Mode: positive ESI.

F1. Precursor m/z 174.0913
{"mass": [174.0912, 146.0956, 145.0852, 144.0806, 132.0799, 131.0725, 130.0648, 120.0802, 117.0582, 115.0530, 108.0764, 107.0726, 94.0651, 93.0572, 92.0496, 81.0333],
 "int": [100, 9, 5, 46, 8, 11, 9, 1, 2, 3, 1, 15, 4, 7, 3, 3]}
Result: Ion formula C11H12NO+; adduct and structure open. Retention time: 42 s.
Fragment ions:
  81.0333: C5H5O+ (loss of C6H7N)
  92.0496: C6H6N+ (loss of C5H6O)
  93.0572: C6H7N+•
  94.0651: C6H8N+ (loss of C5H4O)
  107.0726: C7H9N+•
  130.0648: C9H8N+ (loss of C2H4O)
  131.0725: C9H9N+•
  132.0799: C9H10N+ (loss of C2H2O)
  144.0806: C10H10N+ (loss of CH2O)
  146.0956: C10H12N+ (loss of CO)
  174.0912: C11H12NO+ precursor

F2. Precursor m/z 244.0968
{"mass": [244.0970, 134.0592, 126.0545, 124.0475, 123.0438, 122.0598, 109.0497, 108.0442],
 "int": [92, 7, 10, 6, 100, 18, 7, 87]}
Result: Likely formula C14H13NO3 ([M+H]+, ion C14H14NO3+). Retention time: 43 s.
Fragment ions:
  108.0442: C6H6NO+
  122.0598: C7H8NO+
  123.0438: C7H7O2+
  126.0545: C6H8NO2+
  134.0592: C8H8NO+
  244.0970: C14H14NO3+ precursor

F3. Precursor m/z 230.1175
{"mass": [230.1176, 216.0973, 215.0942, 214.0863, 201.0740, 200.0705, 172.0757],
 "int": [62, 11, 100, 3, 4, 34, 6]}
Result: Likely formula C14H15NO2 ([M+H]+, ion C14H16NO2+). Retention time: 45 s.
Fragment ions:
  172.0757: C11H10NO+ (loss of C3H6O)
  200.0705: C12H10NO2+ (loss of C2H6)
  215.0942: C13H13NO2+•
  230.1176: C14H16NO2+ precursor

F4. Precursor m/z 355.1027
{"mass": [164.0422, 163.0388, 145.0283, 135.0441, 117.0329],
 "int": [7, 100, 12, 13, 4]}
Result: [M+H]+ of Chlorogenic Acid (C16H18O9); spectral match. O=C(C=Cc1ccc(O)c(O)c1)OC1CC(O)(C(=O)O)CC(O)C1O Could also be Cryptochlorogenic acid (O=C(C=Cc1ccc(O)c(O)c1)OC1C(O)CC(O)(C(=O)O)CC1O). Retention time: 45 s.
Fragment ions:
  117.0329: C8H5O+
  135.0441: C8H7O2+
  145.0283: C9H5O2+
  163.0388: C9H7O3+

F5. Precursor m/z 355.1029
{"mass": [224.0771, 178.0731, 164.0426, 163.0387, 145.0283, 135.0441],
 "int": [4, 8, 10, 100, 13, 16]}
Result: [M+H]+ of Chlorogenic Acid (C16H18O9); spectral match. O=C(C=Cc1ccc(O)c(O)c1)OC1CC(O)(C(=O)O)CC(O)C1O Could also be Cryptochlorogenic acid (O=C(C=Cc1ccc(O)c(O)c1)OC1C(O)CC(O)(C(=O)O)CC1O). Retention time: 46 s.
Fragment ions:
  135.0441: C8H7O2+
  145.0283: C9H5O2+
  163.0387: C9H7O3+

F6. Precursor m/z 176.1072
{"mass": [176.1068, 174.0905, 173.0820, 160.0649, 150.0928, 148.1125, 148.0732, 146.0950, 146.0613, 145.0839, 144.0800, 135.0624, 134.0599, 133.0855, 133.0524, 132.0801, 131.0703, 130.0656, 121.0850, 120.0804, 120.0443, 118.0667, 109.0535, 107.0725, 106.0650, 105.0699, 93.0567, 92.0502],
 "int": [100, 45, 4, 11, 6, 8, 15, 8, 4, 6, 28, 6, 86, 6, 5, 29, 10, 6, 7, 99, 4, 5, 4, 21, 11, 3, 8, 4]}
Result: Likely formula C11H13NO ([M+H]+, ion C11H14NO+). Retention time: 47 s.
Fragment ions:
  106.0650: C7H8N+ (loss of C4H6O)
  107.0725: C7H9N+•
  120.0443: C7H6NO+ (loss of C4H8)
  120.0804: C8H10N+ (loss of C3H4O)
  130.0656: C9H8N+ (loss of C2H6O)
  132.0801: C9H10N+ (loss of C2H4O)
  134.0599: C8H8NO+ (loss of C3H6)
  144.0800: C10H10N+ (loss of CH4O)
  148.1125: C10H14N+ (loss of CO)
  176.1068: C11H14NO+ precursor

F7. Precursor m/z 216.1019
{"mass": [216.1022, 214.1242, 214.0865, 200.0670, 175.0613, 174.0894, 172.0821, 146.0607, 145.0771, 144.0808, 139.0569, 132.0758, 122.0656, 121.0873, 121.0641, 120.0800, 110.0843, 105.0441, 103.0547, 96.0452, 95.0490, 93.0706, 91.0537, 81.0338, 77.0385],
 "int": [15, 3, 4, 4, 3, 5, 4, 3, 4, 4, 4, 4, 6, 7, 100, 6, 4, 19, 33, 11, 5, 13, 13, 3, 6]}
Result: Ion formula C13H14NO2+; adduct and structure open. Retention time: 48 s.
Fragment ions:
  77.0385: C6H5+
  91.0537: C7H7+
  93.0706: C7H9+
  95.0490: C6H7O+
  96.0452: C5H6NO+
  103.0547: C8H7+
  120.0800: C8H10N+ (loss of C5H4O2)
  121.0641: C8H9O+ (loss of C5H5NO)
  216.1022: C13H14NO2+ precursor

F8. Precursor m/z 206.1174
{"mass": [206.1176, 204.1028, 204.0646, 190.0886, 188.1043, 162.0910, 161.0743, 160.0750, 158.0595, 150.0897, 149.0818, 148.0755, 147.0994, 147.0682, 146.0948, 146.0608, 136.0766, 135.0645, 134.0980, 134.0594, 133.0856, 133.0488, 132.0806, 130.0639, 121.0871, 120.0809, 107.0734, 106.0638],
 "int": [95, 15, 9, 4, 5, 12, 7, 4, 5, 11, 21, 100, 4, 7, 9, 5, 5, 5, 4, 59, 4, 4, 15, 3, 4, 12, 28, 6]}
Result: Likely formula C12H15NO2 ([M+H]+, ion C12H16NO2+). Retention time: 50 s.
Fragment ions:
  107.0734: C7H9N+•
  120.0809: C8H10N+ (loss of C4H6O2)
  132.0806: C9H10N+ (loss of C3H6O2)
  134.0594: C8H8NO+ (loss of C4H8O)
  146.0608: C9H8NO+ (loss of C3H8O)
  148.0755: C9H10NO+ (loss of C3H6O)
  158.0595: C10H8NO+ (loss of C2H8O)
  162.0910: C10H12NO+ (loss of C2H4O)
  206.1176: C12H16NO2+ precursor

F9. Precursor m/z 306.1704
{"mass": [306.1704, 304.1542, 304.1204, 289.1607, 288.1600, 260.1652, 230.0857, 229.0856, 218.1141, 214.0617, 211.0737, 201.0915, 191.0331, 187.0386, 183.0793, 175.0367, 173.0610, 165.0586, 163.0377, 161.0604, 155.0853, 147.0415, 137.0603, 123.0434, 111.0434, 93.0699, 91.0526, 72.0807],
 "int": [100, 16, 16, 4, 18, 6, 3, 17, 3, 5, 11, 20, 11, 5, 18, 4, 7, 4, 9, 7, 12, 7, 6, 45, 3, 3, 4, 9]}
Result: Ion formula C17H24NO4+; adduct and structure open. Retention time: 50 s.
Fragment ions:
  72.0807: C4H10N+
  93.0699: C7H9+
  111.0434: C6H7O2+
  123.0434: C7H7O2+
  137.0603: C8H9O2+
  155.0853: C12H11+
  161.0604: C10H9O2+
  191.0331: C10H7O4+
  201.0915: C13H13O2+
  229.0856: C14H13O3+ (loss of C3H11NO)
  260.1652: C16H22NO2+ (loss of CH2O2)
  288.1600: C17H22NO3+ (loss of H2O)
  306.1704: C17H24NO4+ precursor

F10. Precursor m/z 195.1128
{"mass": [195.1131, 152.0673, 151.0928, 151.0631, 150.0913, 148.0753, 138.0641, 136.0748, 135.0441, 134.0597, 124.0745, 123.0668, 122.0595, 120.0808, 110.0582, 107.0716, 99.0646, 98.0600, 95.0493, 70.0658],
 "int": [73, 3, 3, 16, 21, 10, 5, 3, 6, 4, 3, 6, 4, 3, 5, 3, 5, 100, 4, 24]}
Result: Ion formula C10H15N2O2+; adduct and structure open. Retention time: 53 s.
Fragment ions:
  70.0658: C4H8N+
  98.0600: C5H8NO+ (loss of C5H7NO)
  122.0595: C7H8NO+ (loss of C3H7NO)
  135.0441: C8H7O2+ (loss of C2H8N2)
  148.0753: C9H10NO+ (loss of CH5NO)
  150.0913: C9H12NO+ (loss of CH3NO)
  151.0631: C8H9NO2+•
  195.1131: C10H15N2O2+ precursor

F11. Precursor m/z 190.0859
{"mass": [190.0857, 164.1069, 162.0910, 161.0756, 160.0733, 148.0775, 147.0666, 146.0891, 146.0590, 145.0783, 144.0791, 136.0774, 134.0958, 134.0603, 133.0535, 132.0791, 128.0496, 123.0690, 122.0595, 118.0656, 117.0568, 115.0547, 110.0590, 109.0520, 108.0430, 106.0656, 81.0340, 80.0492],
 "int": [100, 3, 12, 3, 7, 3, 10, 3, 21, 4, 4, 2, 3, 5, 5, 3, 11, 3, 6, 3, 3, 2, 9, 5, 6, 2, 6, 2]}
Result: Ion formula C11H12NO2+; adduct and structure open. Retention time: 57 s.
Fragment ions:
  80.0492: C5H6N+
  81.0340: C5H5O+
  106.0656: C7H8N+ (loss of C4H4O2)
  109.0520: C6H7NO+•
  110.0590: C6H8NO+ (loss of C5H4O)
  115.0547: C9H7+ (loss of C2H5NO2)
  117.0568: C8H7N+•
  118.0656: C8H8N+ (loss of C3H4O2)
  122.0595: C7H8NO+ (loss of C4H4O)
  128.0496: C9H6N+ (loss of C2H6O2)
  134.0603: C8H8NO+ (loss of C3H4O)
  134.0958: C9H12N+ (loss of C2O2)
  146.0590: C9H8NO+ (loss of C2H4O)
  162.0910: C10H12NO+ (loss of CO)
  190.0857: C11H12NO2+ precursor

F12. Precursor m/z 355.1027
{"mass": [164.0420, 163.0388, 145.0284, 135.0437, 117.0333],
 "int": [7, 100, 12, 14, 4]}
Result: Level 2: Chlorogenic Acid | C16H18O9 | [M+H]+ | O=C(C=Cc1ccc(O)c(O)c1)OC1CC(O)(C(=O)O)CC(O)C1O Could also be Cryptochlorogenic acid (O=C(C=Cc1ccc(O)c(O)c1)OC1C(O)CC(O)(C(=O)O)CC1O). Retention time: 58 s.
Fragment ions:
  117.0333: C8H5O+
  135.0437: C8H7O2+
  145.0284: C9H5O2+
  163.0388: C9H7O3+

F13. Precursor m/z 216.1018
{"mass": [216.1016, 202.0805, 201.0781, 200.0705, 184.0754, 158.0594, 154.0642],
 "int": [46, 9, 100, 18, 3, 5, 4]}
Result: Likely formula C13H13NO2 ([M+H]+, ion C13H14NO2+). Retention time: 61 s.
Fragment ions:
  158.0594: C10H8NO+ (loss of C3H6O)
  200.0705: C12H10NO2+ (loss of CH4)
  201.0781: C12H11NO2+•
  216.1016: C13H14NO2+ precursor

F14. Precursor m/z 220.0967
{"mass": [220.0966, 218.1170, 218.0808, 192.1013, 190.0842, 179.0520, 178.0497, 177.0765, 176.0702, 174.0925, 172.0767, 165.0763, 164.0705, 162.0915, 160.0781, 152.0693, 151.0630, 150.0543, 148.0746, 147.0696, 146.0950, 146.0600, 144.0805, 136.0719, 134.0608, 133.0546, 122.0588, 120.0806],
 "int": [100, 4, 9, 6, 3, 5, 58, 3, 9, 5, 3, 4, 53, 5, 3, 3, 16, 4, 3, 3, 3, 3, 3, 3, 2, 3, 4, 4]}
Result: Ion formula C12H14NO3+; adduct and structure open. Retention time: 63 s.
Fragment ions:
  120.0806: C8H10N+
  134.0608: C8H8NO+ (loss of C4H6O2)
  144.0805: C10H10N+ (loss of C2H4O3)
  146.0600: C9H8NO+ (loss of C3H6O2)
  148.0746: C9H10NO+ (loss of C3H4O2)
  150.0543: C8H8NO2+ (loss of C4H6O)
  151.0630: C8H9NO2+•
  162.0915: C10H12NO+ (loss of C2H2O2)
  164.0705: C9H10NO2+ (loss of C3H4O)
  176.0702: C10H10NO2+ (loss of C2H4O)
  178.0497: C9H8NO3+ (loss of C3H6)
  192.1013: C11H14NO2+ (loss of CO)
  220.0966: C12H14NO3+ precursor

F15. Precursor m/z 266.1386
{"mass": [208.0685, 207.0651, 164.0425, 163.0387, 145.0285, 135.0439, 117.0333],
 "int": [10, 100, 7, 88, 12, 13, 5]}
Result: C14H20NO4, seen as [M]+. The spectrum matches Caffeoylcholine, C[N+](C)(C)CCOC(=O)C=Cc1ccc(O)c(O)c1 (MSI level 2). Retention time: 66 s.
Fragment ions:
  117.0333: C8H5O+
  135.0439: C8H7O2+ from *C=Cc1ccc(O)c(O)c1
  145.0285: C9H5O2+
  163.0387: C9H7O3+ caffeoyl acylium
  207.0651: C11H11O4+ from *CCOC(=O)C=Cc1ccc(O)c(O)c1

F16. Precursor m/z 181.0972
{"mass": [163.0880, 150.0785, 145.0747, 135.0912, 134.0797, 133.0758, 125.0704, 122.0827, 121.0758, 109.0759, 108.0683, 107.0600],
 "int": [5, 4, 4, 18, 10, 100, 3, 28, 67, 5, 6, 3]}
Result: Ion formula C9H13N2O2+; adduct and structure open. Retention time: 68 s.
Fragment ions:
  109.0759: C6H9N2+ (loss of C3H4O2)
  121.0758: C7H9N2+ (loss of C2H4O2)
  133.0758: C8H9N2+ (loss of CH4O2)
  135.0912: C8H11N2+ (loss of CH2O2)

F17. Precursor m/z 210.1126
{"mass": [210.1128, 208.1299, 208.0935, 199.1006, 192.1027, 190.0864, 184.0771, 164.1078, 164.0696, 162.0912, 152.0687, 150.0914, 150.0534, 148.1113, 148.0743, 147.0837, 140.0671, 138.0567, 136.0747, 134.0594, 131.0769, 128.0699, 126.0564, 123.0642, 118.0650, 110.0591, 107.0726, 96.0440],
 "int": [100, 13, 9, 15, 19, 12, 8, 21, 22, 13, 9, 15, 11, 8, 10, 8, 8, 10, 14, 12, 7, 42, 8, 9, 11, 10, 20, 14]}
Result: Likely formula C11H15NO3 ([M+H]+, ion C11H16NO3+). Retention time: 68 s.
Fragment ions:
  96.0440: C5H6NO+
  107.0726: C7H9N+•
  110.0591: C6H8NO+
  118.0650: C8H8N+ (loss of C3H8O3)
  128.0699: C6H10NO2+ (loss of C5H6O)
  134.0594: C8H8NO+ (loss of C3H8O2)
  136.0747: C8H10NO+ (loss of C3H6O2)
  148.1113: C10H14N+ (loss of CH2O3)
  150.0914: C9H12NO+ (loss of C2H4O2)
  162.0912: C10H12NO+ (loss of CH4O2)
  164.0696: C9H10NO2+ (loss of C2H6O)
  164.1078: C10H14NO+ (loss of CH2O2)
  192.1027: C11H14NO2+ (loss of H2O)
  210.1128: C11H16NO3+ precursor
Ranked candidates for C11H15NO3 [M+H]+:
  p-Lactophenetide, CCOc1ccc(NC(=O)C(C)O)cc1: 47%
  none of these: 53%

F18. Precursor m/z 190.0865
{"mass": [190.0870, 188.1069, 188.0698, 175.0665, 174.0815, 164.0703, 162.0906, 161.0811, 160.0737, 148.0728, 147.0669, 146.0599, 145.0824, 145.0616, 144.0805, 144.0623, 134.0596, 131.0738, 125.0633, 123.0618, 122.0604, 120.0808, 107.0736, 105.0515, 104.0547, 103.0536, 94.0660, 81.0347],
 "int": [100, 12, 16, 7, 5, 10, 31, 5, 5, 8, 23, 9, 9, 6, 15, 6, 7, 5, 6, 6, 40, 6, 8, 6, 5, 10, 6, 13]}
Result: Likely formula C11H11NO2 ([M+H]+, ion C11H12NO2+). Retention time: 88 s.
Fragment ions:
  94.0660: C6H8N+ (loss of C5H4O2)
  103.0536: C8H7+ (loss of C3H5NO2)
  107.0736: C7H9N+•
  120.0808: C8H10N+ (loss of C3H2O2)
  122.0604: C7H8NO+ (loss of C4H4O)
  131.0738: C9H9N+•
  134.0596: C8H8NO+ (loss of C3H4O)
  144.0805: C10H10N+ (loss of CH2O2)
  146.0599: C9H8NO+ (loss of C2H4O)
  147.0669: C9H9NO+•
  162.0906: C10H12NO+ (loss of CO)
  164.0703: C9H10NO2+ (loss of C2H2)
  190.0870: C11H12NO2+ precursor

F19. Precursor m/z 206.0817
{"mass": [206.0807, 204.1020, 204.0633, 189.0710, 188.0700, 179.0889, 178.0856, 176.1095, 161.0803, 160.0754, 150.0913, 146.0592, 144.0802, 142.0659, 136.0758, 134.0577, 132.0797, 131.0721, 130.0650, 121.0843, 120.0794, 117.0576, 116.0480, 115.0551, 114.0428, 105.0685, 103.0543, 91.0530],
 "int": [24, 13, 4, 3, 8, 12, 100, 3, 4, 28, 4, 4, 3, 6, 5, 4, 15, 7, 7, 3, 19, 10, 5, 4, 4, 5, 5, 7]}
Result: Likely formula C11H11NO3 ([M+H]+, ion C11H12NO3+). Retention time: 88 s.
Fragment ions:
  103.0543: C8H7+
  130.0650: C9H8N+ (loss of C2H4O3)
  132.0797: C9H10N+ (loss of C2H2O3)
  136.0758: C8H10NO+ (loss of C3H2O2)
  142.0659: C10H8N+ (loss of CH2O2 + H2O)
  146.0592: C9H8NO+ (loss of C2H4O2)
  160.0754: C10H10NO+ (loss of CH2O2)
  178.0856: C10H12NO2+ (loss of CO)
  188.0700: C11H10NO2+ (loss of H2O)
  206.0807: C11H12NO3+ precursor

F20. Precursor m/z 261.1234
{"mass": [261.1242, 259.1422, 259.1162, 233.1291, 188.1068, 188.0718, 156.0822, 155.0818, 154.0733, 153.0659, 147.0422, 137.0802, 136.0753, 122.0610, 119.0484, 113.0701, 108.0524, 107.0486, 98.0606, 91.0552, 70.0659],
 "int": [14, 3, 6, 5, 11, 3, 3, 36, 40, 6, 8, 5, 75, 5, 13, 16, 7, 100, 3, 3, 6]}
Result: Putatively cyclo(tyrosyl-prolyl) (C14H16N2O3, [M+H]+): O=C1C(Cc2ccc(O)cc2)N=C(O)C2CCCN12. Retention time: 89 s.
Fragment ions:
  70.0659: C4H8N+ pyrrolinium (proline/pyrrolidine immonium)
  98.0606: C5H8NO+
  107.0486: C7H7O+ hydroxybenzyl
  113.0701: C5H9N2O+
  119.0484: C8H7O+
  136.0753: C8H10NO+ tyrosine immonium
  153.0659: C7H9N2O2+ from *C1N=C(O)C2CCCN2C1=O
  154.0733: C7H10N2O2+•
  155.0818: C7H11N2O2+ from *C1N=C(O)C2CCCN2C1=O
  188.1068: C12H14NO+ (loss of C2H3NO2)
  233.1291: C13H17N2O2+ (loss of CO)
  261.1242: C14H17N2O3+ precursor

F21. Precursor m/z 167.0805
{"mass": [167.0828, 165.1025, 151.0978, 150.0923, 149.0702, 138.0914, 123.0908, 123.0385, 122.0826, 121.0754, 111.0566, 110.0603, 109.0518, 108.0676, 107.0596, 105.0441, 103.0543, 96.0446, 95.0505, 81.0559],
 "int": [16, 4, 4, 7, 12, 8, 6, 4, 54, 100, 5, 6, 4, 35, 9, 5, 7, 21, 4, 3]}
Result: Likely formula C8H10N2O2 ([M+H]+, ion C8H11N2O2+). Retention time: 91 s.
Fragment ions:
  96.0446: C5H6NO+ (loss of C3H5NO)
  105.0441: C6H5N2+ (loss of C2H6O2)
  107.0596: C6H7N2+ (loss of C2H4O2)
  108.0676: C6H8N2+•
  110.0603: C6H8NO+ (loss of C2H3NO)
  121.0754: C7H9N2+ (loss of CH2O2)
  123.0908: C7H11N2+ (loss of CO2)
  149.0702: C8H9N2O+ (loss of H2O)
  167.0828: C8H11N2O2+ precursor

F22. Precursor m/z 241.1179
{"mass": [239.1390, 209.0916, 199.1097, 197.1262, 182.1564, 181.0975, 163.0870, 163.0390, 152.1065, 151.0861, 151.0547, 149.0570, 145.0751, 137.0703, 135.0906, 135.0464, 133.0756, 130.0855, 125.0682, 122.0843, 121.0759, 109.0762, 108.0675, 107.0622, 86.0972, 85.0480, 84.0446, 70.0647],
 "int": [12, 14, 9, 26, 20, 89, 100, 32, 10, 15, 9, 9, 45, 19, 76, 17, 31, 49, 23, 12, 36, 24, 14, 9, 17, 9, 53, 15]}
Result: Likely formula C11H16N2O4 ([M+H]+, ion C11H17N2O4+). Retention time: 92 s.
Fragment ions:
  70.0647: C4H8N+
  84.0446: C4H6NO+
  86.0972: C5H12N+
  108.0675: C6H8N2+•
  109.0762: C6H9N2+
  121.0759: C7H9N2+
  122.0843: C7H10N2+•
  130.0855: C6H12NO2+
  133.0756: C8H9N2+
  135.0906: C8H11N2+
  137.0703: C7H9N2O+
  145.0751: C9H9N2+ (loss of C2H8O4)
  151.0861: C8H11N2O+ (loss of C3H6O3)
  152.1065: C9H14NO+ (loss of C2H3NO3)
  163.0390: C9H7O3+ (loss of C2H10N2O)
  163.0870: C9H11N2O+ (loss of C2H6O3)
  181.0975: C9H13N2O2+ (loss of C2H4O2)
  209.0916: C10H13N2O3+ (loss of CH4O)

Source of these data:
Source given for the study: food metagenome
MS platform: maXis
Preparation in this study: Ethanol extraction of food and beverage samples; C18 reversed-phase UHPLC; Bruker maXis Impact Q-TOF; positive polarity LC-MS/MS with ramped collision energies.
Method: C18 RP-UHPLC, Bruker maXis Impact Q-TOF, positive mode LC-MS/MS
Material: food and beverage
Extract: ethanol
Dataset: Global Foodomics dataset 3500
Keywords: food
